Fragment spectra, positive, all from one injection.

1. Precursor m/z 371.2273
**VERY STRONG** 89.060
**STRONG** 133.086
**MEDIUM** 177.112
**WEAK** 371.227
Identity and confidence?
[M+H]+ of C16H34O9: Octaethylene glycol, OCCOCCOCCOCCOCCOCCOCCOCCO. Class: Organooxygen compounds. It comes off at 148 s.
Structure candidates for C16H34O9 [M+H]+, most likely first: Octaethylene glycol, OCCOCCOCCOCCOCCOCCOCCOCCO (92%); something else (8%)
Annotated peaks: 371.227 precursor; 177.112 C8H17O4+ from *CCOCCOCCOCCO; 133.086 C6H13O3+ from *CCOCCOCCO; 89.060 C4H9O2+ from *CCOCCO

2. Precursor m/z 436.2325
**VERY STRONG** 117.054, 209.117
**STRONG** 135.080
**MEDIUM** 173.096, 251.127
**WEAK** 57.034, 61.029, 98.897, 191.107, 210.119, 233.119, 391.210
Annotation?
Likely formula C23H30O7 ([M+NH4]+, ion C23H34NO7+). Class: Benzene and substituted derivatives. It comes off at 274 s.
Structure candidates for C23H30O7 [M+NH4]+, most likely first: CC(=O)OCC(O)COc1ccc(C(C)(C)c2ccc(OCC(O)CO)cc2)cc1 (in silico) (20%); CC(=O)OC(CO)COc1ccc(C(C)(C)c2ccc(OCC(O)CO)cc2)cc1 (in silico) (4%); something else (76%)
Annotated peaks: 251.127 C14H19O4+; 209.117 C12H17O3+; 173.096 C12H13O+; 135.080 C9H11O+; 117.054 C5H9O3+; 57.034 C3H5O+

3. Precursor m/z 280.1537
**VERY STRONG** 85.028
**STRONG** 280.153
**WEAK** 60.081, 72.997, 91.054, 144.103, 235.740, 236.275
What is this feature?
The ion is C15H22NO4+. Class: Fatty Acyls. It comes off at 135 s.
Annotated peaks: 280.153 precursor; 91.054 C7H7+; 85.028 C4H5O2+; 60.081 C3H10N+

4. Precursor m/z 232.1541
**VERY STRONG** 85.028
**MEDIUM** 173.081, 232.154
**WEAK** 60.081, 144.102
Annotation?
The ion is C11H22NO4+. Class: Fatty Acyls. It comes off at 36 s.
Annotated peaks: 232.154 precursor; 173.081 C8H13O4+ (loss of C3H9N); 85.028 C4H5O2+; 60.081 C3H10N+

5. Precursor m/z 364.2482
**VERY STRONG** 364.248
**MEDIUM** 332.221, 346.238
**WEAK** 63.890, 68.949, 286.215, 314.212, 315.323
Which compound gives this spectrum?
Likely formula C21H33NO4 ([M+H]+, ion C21H34NO4+). Class: Prenol lipids. It comes off at 247 s.
Structure candidates for C21H33NO4 [M+H]+, most likely first: CCN1CC2CCC(OC)C34C2CC(C13)C1(O)CC(O)C2CC4C1C2O (in silico) (6%); COC1CC2(O)C3CC4C5(C)CCC(O)C4(C4CC1C(O)C42)C3N(C)C5 (in silico) (5%); something else (89%)
Annotated peaks: 364.248 precursor; 346.238 C21H32NO3+ (loss of H2O); 332.221 C20H30NO3+ (loss of CH4O); 286.215 C19H28NO+ (loss of C2H6O3)

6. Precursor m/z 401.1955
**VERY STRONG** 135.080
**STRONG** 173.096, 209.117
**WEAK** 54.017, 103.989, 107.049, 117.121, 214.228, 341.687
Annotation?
Tentative composition C23H29O6+. Class: Benzene and substituted derivatives. It comes off at 274 s.
Annotated peaks: 209.117 C12H17O3+; 173.096 C12H13O+; 135.080 C9H11O+; 107.049 C7H7O+

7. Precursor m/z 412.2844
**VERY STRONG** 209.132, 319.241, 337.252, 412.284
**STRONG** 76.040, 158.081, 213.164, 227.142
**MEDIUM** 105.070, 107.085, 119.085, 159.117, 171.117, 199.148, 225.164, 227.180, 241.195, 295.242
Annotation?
The ion is C26H38NO3+. Class: Steroids and steroid derivatives. It comes off at 268 s.
Annotated peaks: 412.284 precursor; 337.252 C24H33O+ (loss of C2H5NO2); 319.241 C24H31+ (loss of C2H7NO3); 295.242 C22H31+; 241.195 C18H25+; 227.180 C17H23+; 227.142 C16H19O+; 225.164 C17H21+; 213.164 C16H21+; 209.132 C16H17+; 199.148 C15H19+; 171.117 C13H15+; 159.117 C12H15+; 158.081 C7H12NO3+; 119.085 C9H11+; 107.085 C8H11+; 105.070 C8H9+; 76.040 C2H6NO2+

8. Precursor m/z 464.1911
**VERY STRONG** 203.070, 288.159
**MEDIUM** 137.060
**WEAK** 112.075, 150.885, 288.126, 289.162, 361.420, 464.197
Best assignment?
Likely formula C23H29NO9 ([M+H]+, ion C23H30NO9+). Class: Organooxygen compounds. It comes off at 223 s.
Structure candidates for C23H29NO9 [M+H]+, most likely first: COc1cc(C=CC=CC(=O)N2CCCCC2)ccc1OC1OC(C(=O)O)C(O)C(O)C1O (in silico) (21%); COc1ccc(C=CC=CC(=O)N2CCCCC2)cc1OC1OC(C(=O)O)C(O)C(O)C1O (in silico) (3%); something else (76%)
Annotated peaks: 288.159 C17H22NO3+; 203.070 C12H11O3+; 137.060 C8H9O2+

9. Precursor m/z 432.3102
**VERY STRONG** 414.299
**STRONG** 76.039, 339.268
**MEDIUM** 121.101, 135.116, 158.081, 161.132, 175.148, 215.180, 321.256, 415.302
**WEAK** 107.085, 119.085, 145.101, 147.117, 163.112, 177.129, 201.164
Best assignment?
The ion is C26H42NO4+. Class: Steroids and steroid derivatives. It comes off at 302 s.
Annotated peaks: 414.299 C26H40NO3+ (loss of H2O); 339.268 C24H35O+ (loss of C2H7NO3); 215.180 C16H23+; 201.164 C15H21+; 175.148 C13H19+; 163.112 C11H15O+; 161.132 C12H17+; 158.081 C7H12NO3+; 147.117 C11H15+; 145.101 C11H13+; 135.116 C10H15+; 121.101 C9H13+; 119.085 C9H11+; 107.085 C8H11+; 76.039 C2H6NO2+

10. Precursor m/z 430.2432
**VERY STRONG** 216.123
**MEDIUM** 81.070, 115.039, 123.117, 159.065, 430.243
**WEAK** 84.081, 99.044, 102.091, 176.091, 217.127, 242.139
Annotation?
The ion is C21H36NO8+. Class: Carboxylic acids and derivatives. It comes off at 186 s.
Annotated peaks: 430.243 precursor; 216.123 C10H18NO4+; 176.091 C7H14NO4+; 159.065 C7H11O4+; 123.117 C9H15+; 115.039 C5H7O3+; 102.091 C5H12NO+; 99.044 C5H7O2+; 84.081 C5H10N+; 81.070 C6H9+

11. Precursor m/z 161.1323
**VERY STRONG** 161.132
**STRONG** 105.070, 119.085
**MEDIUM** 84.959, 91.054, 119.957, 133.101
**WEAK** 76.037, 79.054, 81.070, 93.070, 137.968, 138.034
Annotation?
The ion is C12H17+. It comes off at 282 s.
Annotated peaks: 161.132 precursor; 133.101 C10H13+ (loss of C2H4); 119.085 C9H11+ (loss of C3H6); 105.070 C8H9+ (loss of C4H8); 93.070 C7H9+ (loss of C5H8); 91.054 C7H7+ (loss of C5H10); 81.070 C6H9+ (loss of C6H8); 79.054 C6H7+ (loss of C6H10)

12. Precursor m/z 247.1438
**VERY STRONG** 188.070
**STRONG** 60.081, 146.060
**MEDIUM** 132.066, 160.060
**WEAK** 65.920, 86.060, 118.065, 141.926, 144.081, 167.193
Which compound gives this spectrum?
The ion is C14H19N2O2+. Class: Carboxylic acids and derivatives. It comes off at 75 s.
Annotated peaks: 188.070 C11H10NO2+ (loss of C3H9N); 146.060 C9H8NO+; 144.081 C10H10N+; 118.065 C8H8N+; 86.060 C4H8NO+; 60.081 C3H10N+

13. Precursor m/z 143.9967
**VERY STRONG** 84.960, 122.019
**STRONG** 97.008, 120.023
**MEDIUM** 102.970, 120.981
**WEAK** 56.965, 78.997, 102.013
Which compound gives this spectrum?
Unassigned. It comes off at 138 s.

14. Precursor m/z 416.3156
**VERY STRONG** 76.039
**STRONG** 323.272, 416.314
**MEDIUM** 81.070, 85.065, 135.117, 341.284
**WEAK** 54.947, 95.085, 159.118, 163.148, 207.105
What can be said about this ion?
The ion is C26H42NO3+. Class: Steroids and steroid derivatives. It comes off at 291 s.
Annotated peaks: 416.314 precursor; 341.284 C24H37O+ (loss of C2H5NO2); 323.272 C24H35+ (loss of C2H7NO3); 163.148 C12H19+; 159.118 C12H15+; 135.117 C10H15+; 95.085 C7H11+; 85.065 C5H9O+; 81.070 C6H9+; 76.039 C2H6NO2+

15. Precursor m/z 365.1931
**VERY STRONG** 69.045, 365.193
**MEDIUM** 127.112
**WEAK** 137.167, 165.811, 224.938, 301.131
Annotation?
No confident match or formula. It comes off at 292 s.

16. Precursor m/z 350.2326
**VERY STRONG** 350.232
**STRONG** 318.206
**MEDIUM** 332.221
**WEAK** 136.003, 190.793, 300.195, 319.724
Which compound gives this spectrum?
Likely formula C20H31NO4 ([M+H]+, ion C20H32NO4+). It comes off at 230 s.
Annotated peaks: 350.232 precursor; 332.221 C20H30NO3+ (loss of H2O); 318.206 C19H28NO3+ (loss of CH4O); 300.195 C19H26NO2+ (loss of CH6O2)

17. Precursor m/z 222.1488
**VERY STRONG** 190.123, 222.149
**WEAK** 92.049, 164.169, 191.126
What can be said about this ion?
The ion is C13H20NO2+. It comes off at 178 s.
Annotated peaks: 222.149 precursor; 190.123 C12H16NO+ (loss of CH4O); 92.049 C6H6N+

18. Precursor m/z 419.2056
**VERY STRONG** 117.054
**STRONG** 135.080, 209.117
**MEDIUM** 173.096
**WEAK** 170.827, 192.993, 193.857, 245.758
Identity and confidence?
Likely formula C23H30O7 ([M+H]+, ion C23H31O7+). Class: Benzene and substituted derivatives. It comes off at 273 s.
Structure candidates for C23H30O7 [M+H]+, most likely first: CC(=O)OCC(O)COc1ccc(C(C)(C)c2ccc(OCC(O)CO)cc2)cc1 (in silico) (14%); CC(=O)OC(CO)COc1ccc(C(C)(C)c2ccc(OCC(O)CO)cc2)cc1 (in silico) (5%); something else (81%)
Annotated peaks: 209.117 C12H17O3+; 173.096 C12H13O+; 135.080 C9H11O+; 117.054 C5H9O3+

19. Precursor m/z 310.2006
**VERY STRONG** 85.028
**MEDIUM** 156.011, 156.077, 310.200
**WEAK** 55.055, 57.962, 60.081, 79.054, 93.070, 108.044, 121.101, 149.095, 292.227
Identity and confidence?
The ion is C17H28NO4+. Class: Fatty Acyls. It comes off at 231 s.
Annotated peaks: 310.200 precursor; 121.101 C9H13+; 108.044 C6H6NO+; 93.070 C7H9+; 85.028 C4H5O2+

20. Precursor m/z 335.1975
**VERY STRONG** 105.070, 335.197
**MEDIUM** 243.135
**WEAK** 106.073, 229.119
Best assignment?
Likely formula C19H22N6 ([M+H]+, ion C19H23N6+). It comes off at 277 s.
Structure candidates for C19H22N6 [M+H]+, most likely first: 2-N,4-N-bis(2-phenylethyl)-1,3,5-triazine-2,4,6-triamine, Nc1nc(NCCc2ccccc2)nc(NCCc2ccccc2)n1 (5%); Cc1ccccc1CNc1nc(N)nc(NCc2ccccc2C)n1 (in silico) (5%); Cc1ccc(CNc2nc(N)nc(NCc3ccc(C)cc3)n2)cc1 (in silico) (3%); something else (87%)
Annotated peaks: 335.197 precursor; 243.135 C12H15N6+ (loss of C7H8); 105.070 C8H9+

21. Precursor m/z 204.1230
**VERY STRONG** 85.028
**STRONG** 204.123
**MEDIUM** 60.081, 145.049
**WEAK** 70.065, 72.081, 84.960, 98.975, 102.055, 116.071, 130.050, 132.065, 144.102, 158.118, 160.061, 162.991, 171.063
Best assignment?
The ion is C9H18NO4+. Class: Carboxylic acids and derivatives. It comes off at 27 s.
Annotated peaks: 204.123 precursor; 160.061 C6H10NO4+ (loss of C3H8); 158.118 C8H16NO2+ (loss of CH2O2); 145.049 C6H9O4+ (loss of C3H9N); 144.102 C7H14NO2+ (loss of C2H4O2); 130.050 C5H8NO3+ (loss of C4H10O); 116.071 C5H10NO2+ (loss of C4H8O2); 85.028 C4H5O2+; 72.081 C4H10N+; 60.081 C3H10N+

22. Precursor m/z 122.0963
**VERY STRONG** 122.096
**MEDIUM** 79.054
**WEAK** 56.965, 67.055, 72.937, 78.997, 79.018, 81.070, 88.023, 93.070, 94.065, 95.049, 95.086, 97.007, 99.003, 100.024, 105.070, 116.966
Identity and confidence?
The ion is C8H12N+. It comes off at 180 s.
Annotated peaks: 122.096 precursor; 105.070 C8H9+ (loss of NH3); 95.086 C7H11+ (loss of HCN); 94.065 C6H8N+ (loss of C2H4); 93.070 C7H9+ (loss of CH3N); 81.070 C6H9+ (loss of C2H3N); 79.054 C6H7+ (loss of C2H5N); 67.055 C5H7+ (loss of C3H5N)

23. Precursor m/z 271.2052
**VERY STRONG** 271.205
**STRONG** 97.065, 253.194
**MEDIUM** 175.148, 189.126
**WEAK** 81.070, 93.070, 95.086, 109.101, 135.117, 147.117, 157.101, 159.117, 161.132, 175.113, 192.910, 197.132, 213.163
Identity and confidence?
The ion is C19H27O+. Class: Steroids and steroid derivatives. It comes off at 253 s.
Annotated peaks: 271.205 precursor; 253.194 C19H25+ (loss of H2O); 213.163 C16H21+ (loss of C3H6O); 197.132 C15H17+ (loss of C4H10O); 189.126 C13H17O+ (loss of C6H10); 175.148 C13H19+ (loss of C6H8O); 161.132 C12H17+; 159.117 C12H15+; 157.101 C12H13+; 147.117 C11H15+; 135.117 C10H15+; 109.101 C8H13+; 97.065 C6H9O+; 95.086 C7H11+; 93.070 C7H9+; 81.070 C6H9+

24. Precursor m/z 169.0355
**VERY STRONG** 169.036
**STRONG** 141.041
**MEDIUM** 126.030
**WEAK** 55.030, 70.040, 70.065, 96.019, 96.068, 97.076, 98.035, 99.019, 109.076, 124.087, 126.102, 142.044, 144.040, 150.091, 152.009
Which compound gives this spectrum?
Uric acid, C5H4N4O3, [M+H]+, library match (level 2). SMILES O=c1[nH]c(=O)c2[nH]c(=O)[nH]c2[nH]1. (Imidazopyrimidines). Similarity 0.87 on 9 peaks. It comes off at 28 s.
Annotated peaks: 169.036 precursor; 141.041 C4H5N4O2+ (loss of CO); 126.030 C4H4N3O2+ (loss of HNCO); 99.019 C3H3N2O2+ (loss of C2H2N2O); 98.035 C3H4N3O+ (loss of C2HNO2); 96.019 C3H2N3O+ (loss of C2H3NO2)

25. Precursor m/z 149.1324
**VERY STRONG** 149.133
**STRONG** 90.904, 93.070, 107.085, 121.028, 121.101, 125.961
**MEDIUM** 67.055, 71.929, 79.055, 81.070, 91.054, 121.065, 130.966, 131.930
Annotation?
The ion is C11H17+. It comes off at 200 s.
Annotated peaks: 149.133 precursor; 121.101 C9H13+ (loss of C2H4); 107.085 C8H11+ (loss of C3H6); 93.070 C7H9+ (loss of C4H8); 91.054 C7H7+ (loss of C4H10); 81.070 C6H9+ (loss of C5H8); 79.055 C6H7+ (loss of C5H10); 67.055 C5H7+ (loss of C6H10)

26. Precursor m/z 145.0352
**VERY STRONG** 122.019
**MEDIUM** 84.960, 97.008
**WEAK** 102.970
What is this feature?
Not annotated. It comes off at 104 s.

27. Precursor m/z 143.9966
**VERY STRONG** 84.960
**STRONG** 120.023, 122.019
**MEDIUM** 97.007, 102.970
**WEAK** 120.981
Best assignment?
Unassigned. It comes off at 108 s.

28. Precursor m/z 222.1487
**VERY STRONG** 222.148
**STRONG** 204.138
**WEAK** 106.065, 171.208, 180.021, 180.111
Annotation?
The ion is C13H20NO2+. It comes off at 147 s.
Annotated peaks: 222.148 precursor; 204.138 C13H18NO+ (loss of H2O); 106.065 C7H8N+

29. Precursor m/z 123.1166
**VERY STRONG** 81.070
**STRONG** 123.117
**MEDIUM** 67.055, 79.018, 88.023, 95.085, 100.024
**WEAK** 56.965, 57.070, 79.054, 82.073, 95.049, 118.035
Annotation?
The ion is C9H15+. It comes off at 225 s.
Annotated peaks: 123.117 precursor; 95.085 C7H11+ (loss of C2H4); 81.070 C6H9+ (loss of C3H6); 79.054 C6H7+ (loss of C3H8); 67.055 C5H7+ (loss of C4H8)

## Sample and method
Sample origin: Homo sapiens
MS platform: Q Exactive
Sampling clock time: 23:15
Material: blood plasma
Extract: methanol-water (4:1)
Time: Visit2
Method: C18 positive mode Q Exactive
Clinical group: sleep deprivation
Title: ONR Primary - Human-Plasma
Repository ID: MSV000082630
